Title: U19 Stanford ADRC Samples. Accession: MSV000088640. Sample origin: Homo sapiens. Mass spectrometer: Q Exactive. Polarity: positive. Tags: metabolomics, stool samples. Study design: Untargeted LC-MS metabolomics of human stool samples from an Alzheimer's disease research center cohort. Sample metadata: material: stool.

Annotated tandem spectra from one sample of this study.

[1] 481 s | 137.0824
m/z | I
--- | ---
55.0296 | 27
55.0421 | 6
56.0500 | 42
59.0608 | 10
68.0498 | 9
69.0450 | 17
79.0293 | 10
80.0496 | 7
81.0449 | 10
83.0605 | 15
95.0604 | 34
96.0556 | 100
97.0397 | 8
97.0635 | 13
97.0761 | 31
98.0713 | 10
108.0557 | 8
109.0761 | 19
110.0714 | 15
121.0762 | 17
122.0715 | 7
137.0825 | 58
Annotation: The ion is C6H9N4+. Confidence 0.96.

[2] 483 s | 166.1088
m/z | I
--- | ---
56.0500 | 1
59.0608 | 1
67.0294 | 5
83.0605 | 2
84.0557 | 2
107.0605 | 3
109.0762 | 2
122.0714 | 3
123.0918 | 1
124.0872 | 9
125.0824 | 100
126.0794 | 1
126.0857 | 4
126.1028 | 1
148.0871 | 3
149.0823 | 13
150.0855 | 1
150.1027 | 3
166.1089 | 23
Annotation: The ion is C7H12N5+. Confidence 1.00.

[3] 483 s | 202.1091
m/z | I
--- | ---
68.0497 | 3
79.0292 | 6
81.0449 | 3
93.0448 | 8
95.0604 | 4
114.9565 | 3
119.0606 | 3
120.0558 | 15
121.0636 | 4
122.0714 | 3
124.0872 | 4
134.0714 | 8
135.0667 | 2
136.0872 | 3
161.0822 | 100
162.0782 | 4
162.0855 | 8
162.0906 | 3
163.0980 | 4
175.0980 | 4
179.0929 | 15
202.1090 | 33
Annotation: The ion is C10H12N5+. Confidence 0.99.

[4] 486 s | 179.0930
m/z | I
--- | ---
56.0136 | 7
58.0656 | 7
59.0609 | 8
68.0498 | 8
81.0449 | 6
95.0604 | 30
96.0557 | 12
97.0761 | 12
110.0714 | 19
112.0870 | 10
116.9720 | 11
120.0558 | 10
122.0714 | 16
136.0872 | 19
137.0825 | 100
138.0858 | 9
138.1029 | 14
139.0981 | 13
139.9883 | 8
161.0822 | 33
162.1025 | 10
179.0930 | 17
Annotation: Assigned ions: 161.0822 C8H9N4+, 137.0825 C6H9N4+, 136.0872 C7H10N3+, 95.0604 C5H7N2+. The ion is C8H11N4O+. Confidence 0.98.

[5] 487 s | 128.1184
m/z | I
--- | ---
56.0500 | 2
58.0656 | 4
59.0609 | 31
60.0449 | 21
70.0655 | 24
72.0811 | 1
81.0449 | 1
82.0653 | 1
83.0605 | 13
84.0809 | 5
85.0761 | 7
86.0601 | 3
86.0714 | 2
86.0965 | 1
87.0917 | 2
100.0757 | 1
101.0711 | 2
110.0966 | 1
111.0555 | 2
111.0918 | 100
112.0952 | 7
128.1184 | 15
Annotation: The ion is C6H14N3+. Confidence 1.00.
Candidates for C6H13N3 [M+H]+, with the chance of each: 2-(2-methyl-4,5-dihydroimidazol-1-yl)ethanamine, CC1=NCCN1CCN: 10%; not listed: 90%

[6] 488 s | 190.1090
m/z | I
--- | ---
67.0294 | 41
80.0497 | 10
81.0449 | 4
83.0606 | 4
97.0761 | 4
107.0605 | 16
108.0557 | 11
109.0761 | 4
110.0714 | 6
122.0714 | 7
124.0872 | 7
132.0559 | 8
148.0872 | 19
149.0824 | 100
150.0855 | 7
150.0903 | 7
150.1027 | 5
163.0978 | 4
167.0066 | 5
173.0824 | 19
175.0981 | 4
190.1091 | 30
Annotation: Fragments: 173.0824 C9H9N4+, 149.0824 C7H9N4+, 148.0872 C8H10N3+, 108.0557 C5H6N3+, 107.0605 C6H7N2+, 67.0294 C3H3N2+. The ion is C9H12N5+. Confidence 0.99.

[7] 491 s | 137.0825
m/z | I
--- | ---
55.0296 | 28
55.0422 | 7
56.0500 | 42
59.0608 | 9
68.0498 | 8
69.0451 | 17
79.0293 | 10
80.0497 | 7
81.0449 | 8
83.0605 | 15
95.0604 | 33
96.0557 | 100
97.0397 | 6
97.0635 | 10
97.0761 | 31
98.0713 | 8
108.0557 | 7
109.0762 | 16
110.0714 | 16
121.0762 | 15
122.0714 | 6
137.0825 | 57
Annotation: The ion is C6H9N4+. Confidence 0.96.

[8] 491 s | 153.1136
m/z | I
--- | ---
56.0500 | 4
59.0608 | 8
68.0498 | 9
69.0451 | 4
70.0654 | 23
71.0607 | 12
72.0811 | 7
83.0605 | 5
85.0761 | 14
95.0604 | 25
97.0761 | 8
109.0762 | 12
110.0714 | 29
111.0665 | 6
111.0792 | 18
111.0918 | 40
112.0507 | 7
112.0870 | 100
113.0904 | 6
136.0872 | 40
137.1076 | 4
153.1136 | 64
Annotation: The ion is C7H13N4+. Confidence 1.00.

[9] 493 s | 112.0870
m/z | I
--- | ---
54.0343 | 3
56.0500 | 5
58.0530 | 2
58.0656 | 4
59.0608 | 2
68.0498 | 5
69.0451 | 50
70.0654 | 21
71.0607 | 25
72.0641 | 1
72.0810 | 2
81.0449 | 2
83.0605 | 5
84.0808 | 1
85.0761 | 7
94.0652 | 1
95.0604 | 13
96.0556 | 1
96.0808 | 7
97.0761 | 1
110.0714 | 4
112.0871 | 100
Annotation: Assigned ions: 71.0607 C3H7N2+, 70.0654 C4H8N+, 69.0451 C3H5N2+. The ion is C5H10N3+. Confidence 1.00.

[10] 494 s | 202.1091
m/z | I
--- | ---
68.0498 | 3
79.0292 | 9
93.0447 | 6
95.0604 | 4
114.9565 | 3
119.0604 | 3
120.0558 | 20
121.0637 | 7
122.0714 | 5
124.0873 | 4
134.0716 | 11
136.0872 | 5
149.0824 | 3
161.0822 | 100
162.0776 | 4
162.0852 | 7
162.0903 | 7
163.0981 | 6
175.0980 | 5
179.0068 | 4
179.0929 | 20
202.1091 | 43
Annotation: The ion is C10H12N5+. Confidence 0.99.

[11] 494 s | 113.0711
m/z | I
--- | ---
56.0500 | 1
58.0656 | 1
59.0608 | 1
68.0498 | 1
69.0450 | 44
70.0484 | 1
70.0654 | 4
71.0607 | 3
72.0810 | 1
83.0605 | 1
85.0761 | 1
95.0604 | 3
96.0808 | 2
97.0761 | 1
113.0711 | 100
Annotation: Ion C5H9N2O+, likely [M+H]+ of C5H8N2O; structure open. Confidence 0.85.
Candidates for C5H8N2O [M+H]+, with the chance of each: OCCn1ccnc1: 15%; not listed: 85%

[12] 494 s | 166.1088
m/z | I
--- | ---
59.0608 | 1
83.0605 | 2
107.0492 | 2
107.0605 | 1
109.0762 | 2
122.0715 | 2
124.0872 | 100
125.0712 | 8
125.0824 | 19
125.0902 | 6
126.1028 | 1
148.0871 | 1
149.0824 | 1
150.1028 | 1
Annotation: Ion C7H12N5+, likely [M+H]+ of C7H11N5; structure open. Class: Diazines. Confidence 0.96.
Candidates for C7H11N5 [M+H]+, with the chance of each: 2-(4,6-dimethylpyrimidin-2-yl)guanidine, Cc1cc(C)nc(N=C(N)N)n1: 21%; 2-(2,6-dimethylpyrimidin-4-yl)guanidine, Cc1cc(N=C(N)N)nc(C)n1: 8%; not listed: 71%

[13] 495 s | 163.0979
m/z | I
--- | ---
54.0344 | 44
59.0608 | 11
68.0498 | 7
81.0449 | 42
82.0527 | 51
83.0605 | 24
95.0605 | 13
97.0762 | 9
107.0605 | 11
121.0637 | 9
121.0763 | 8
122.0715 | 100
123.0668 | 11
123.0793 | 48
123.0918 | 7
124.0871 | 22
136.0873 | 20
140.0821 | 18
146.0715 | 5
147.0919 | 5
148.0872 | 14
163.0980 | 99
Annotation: The ion is C8H11N4+. Confidence 1.00.

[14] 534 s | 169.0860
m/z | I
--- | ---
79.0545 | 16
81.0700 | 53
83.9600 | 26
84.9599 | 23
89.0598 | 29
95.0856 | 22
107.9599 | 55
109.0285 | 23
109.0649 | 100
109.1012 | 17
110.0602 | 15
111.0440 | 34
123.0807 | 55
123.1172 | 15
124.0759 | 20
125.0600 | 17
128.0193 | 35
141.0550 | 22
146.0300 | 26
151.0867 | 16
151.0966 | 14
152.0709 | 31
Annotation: Assigned ions: 123.0807 C8H11O+, 111.0440 C6H7O2+, 109.0649 C7H9O+, 81.0700 C6H9+. The ion is C9H13O3+. Confidence 0.99.

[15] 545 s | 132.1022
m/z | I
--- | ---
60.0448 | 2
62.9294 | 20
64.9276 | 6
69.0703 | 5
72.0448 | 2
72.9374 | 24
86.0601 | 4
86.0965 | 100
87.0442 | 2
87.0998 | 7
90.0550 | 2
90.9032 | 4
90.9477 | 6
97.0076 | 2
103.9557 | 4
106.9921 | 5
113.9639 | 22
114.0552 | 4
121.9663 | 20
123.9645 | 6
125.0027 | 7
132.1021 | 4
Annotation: Assigned ions: 86.0965 C5H12N+, 86.0601 C4H8NO+, 69.0703 C5H9+. Ion C6H14NO2+, likely [M+H]+ of C6H13NO2; structure open. Class: Carboxylic acids and derivatives. Confidence 0.99.
Candidates for C6H13NO2 [M+H]+, with the chance of each: Leucine, CC(C)CC(N)C(=O)O: 18%; Isoleucine, CCC(C)C(N)C(=O)O: 18%; Norleucine, CCCCC(N)C(=O)O: 3%; not listed: 61%

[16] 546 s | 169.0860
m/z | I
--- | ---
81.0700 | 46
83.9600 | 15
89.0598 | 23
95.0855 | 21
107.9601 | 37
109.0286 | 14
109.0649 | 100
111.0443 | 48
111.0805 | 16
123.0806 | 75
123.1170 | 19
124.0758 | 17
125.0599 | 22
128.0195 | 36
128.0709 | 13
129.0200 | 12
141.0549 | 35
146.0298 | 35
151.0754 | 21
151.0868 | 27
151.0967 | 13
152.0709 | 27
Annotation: The ion is C9H13O3+. Confidence 1.00.

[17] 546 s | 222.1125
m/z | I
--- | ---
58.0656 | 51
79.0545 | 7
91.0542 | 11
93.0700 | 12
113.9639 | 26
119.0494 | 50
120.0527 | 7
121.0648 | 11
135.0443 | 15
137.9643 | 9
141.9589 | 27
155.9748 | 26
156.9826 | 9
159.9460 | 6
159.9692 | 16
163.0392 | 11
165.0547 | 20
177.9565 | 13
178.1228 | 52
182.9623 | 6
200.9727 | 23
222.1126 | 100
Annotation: The ion is C12H16NO3+. Confidence 1.00.

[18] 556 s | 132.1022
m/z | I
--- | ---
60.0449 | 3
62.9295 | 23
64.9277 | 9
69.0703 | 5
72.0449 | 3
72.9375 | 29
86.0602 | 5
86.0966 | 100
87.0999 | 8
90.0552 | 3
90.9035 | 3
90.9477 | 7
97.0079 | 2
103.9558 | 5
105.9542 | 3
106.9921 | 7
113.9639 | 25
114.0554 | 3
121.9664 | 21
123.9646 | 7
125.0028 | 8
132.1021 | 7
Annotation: Ion C6H14NO2+, likely [M+H]+ of C6H13NO2; structure open. Class: Carboxylic acids and derivatives. Confidence 0.99.
Candidates for C6H13NO2 [M+H]+, with the chance of each: Leucine, CC(C)CC(N)C(=O)O: 18%; Isoleucine, CCC(C)C(N)C(=O)O: 18%; Norleucine, CCCCC(N)C(=O)O: 3%; not listed: 61%

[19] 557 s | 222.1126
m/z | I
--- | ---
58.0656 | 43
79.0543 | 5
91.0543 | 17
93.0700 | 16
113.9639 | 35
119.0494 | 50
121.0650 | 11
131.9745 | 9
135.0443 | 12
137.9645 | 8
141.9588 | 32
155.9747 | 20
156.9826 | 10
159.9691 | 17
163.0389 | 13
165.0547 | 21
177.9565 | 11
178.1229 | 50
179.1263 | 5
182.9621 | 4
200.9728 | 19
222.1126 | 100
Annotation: The ion is C12H16NO3+. Confidence 1.00.

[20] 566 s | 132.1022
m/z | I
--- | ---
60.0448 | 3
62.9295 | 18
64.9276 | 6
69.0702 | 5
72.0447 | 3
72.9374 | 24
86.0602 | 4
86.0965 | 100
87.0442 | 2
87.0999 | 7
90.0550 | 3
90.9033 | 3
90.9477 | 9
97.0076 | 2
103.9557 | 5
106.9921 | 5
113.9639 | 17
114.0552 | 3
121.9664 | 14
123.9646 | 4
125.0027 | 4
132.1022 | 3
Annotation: Fragments: 86.0965 C5H12N+, 69.0702 C5H9+. Ion C6H14NO2+, likely [M+H]+ of C6H13NO2; structure open. Class: Carboxylic acids and derivatives. Confidence 0.99.
Candidates for C6H13NO2 [M+H]+, with the chance of each: Leucine, CC(C)CC(N)C(=O)O: 18%; Isoleucine, CCC(C)C(N)C(=O)O: 18%; Norleucine, CCCCC(N)C(=O)O: 3%; not listed: 61%

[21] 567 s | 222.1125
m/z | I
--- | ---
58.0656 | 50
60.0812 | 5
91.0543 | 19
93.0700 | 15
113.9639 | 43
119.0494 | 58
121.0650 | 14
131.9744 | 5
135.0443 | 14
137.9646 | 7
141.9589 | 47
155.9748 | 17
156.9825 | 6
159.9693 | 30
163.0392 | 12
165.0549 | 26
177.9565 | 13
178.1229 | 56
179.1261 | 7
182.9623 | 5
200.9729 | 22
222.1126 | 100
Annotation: Fragment formulas: 178.1229 C11H16NO+, 165.0549 C9H9O3+, 119.0494 C8H7O+, 58.0656 C3H8N+. The ion is C12H16NO3+. Confidence 1.00.

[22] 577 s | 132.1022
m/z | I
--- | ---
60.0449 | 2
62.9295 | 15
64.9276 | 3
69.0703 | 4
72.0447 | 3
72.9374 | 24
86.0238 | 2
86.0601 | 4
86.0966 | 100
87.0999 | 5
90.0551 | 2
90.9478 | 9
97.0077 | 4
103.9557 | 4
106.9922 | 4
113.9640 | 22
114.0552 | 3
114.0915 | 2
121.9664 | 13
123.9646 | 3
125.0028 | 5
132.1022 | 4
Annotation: Ion C6H14NO2+, likely [M+H]+ of C6H13NO2; structure open. Class: Carboxylic acids and derivatives. Confidence 0.99.
Candidates for C6H13NO2 [M+H]+, with the chance of each: Leucine, CC(C)CC(N)C(=O)O: 18%; Isoleucine, CCC(C)C(N)C(=O)O: 18%; Norleucine, CCCCC(N)C(=O)O: 3%; not listed: 61%

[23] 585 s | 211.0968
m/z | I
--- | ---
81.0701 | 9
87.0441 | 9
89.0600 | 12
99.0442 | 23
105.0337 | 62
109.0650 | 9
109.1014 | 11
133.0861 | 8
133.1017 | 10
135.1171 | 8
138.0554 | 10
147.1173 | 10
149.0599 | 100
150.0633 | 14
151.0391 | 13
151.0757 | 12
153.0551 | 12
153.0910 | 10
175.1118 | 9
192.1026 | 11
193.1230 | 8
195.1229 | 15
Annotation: Ion C11H15O4+, likely [M+H]+ of C11H14O4; structure open. Confidence 0.98.
Candidates for C11H14O4 [M+H]+, with the chance of each: 2-(2-Hydroxyethoxy)ethyl benzoate, O=C(OCCOCCO)c1ccccc1: 44%; 1,3-dihydroxybutyl benzoate, CC(O)CC(O)OC(=O)c1ccccc1: 3%; not listed: 53%

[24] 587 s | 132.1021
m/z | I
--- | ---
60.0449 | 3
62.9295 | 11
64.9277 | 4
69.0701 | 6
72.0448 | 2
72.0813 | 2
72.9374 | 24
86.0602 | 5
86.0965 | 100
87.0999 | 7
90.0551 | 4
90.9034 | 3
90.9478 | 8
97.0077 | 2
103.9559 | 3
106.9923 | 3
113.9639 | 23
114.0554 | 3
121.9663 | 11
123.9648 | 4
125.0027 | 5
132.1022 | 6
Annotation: Peaks explained: 86.0965 C5H12N+, 86.0602 C4H8NO+, 69.0701 C5H9+. Ion C6H14NO2+, likely [M+H]+ of C6H13NO2; structure open. Class: Carboxylic acids and derivatives. Confidence 0.99.
Candidates for C6H13NO2 [M+H]+, with the chance of each: Leucine, CC(C)CC(N)C(=O)O: 18%; Isoleucine, CCC(C)C(N)C(=O)O: 18%; Norleucine, CCCCC(N)C(=O)O: 3%; not listed: 61%

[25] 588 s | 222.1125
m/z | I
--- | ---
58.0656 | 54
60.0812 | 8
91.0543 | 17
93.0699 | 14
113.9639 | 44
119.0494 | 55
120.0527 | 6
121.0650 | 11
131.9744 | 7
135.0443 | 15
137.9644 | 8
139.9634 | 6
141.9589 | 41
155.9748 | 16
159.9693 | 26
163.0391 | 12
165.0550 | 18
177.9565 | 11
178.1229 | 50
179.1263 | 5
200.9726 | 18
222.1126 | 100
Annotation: Fragment formulas: 178.1229 C11H16NO+, 165.0550 C9H9O3+, 135.0443 C8H7O2+, 119.0494 C8H7O+, 91.0543 C7H7+, 58.0656 C3H8N+. The ion is C12H16NO3+. Confidence 1.00.

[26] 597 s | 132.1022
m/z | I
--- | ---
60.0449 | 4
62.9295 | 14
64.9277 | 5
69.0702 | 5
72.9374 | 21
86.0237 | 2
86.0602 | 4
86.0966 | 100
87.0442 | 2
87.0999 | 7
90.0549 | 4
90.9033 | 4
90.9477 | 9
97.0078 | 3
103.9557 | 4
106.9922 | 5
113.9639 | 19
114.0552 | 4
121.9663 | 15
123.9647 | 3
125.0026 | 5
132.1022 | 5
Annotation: Fragments: 86.0966 C5H12N+, 86.0602 C4H8NO+, 69.0702 C5H9+. Ion C6H14NO2+, likely [M+H]+ of C6H13NO2; structure open. Class: Carboxylic acids and derivatives. Confidence 0.99.
Candidates for C6H13NO2 [M+H]+, with the chance of each: Leucine, CC(C)CC(N)C(=O)O: 18%; Isoleucine, CCC(C)C(N)C(=O)O: 18%; Norleucine, CCCCC(N)C(=O)O: 3%; not listed: 61%

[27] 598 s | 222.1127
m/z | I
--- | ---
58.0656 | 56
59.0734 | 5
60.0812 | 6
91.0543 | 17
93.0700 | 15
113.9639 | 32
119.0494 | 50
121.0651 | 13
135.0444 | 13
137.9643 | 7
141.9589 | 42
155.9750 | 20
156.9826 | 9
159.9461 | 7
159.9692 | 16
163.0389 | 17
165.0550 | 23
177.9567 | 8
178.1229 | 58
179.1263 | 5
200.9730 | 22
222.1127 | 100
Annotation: The ion is C12H16NO3+. Confidence 1.00.
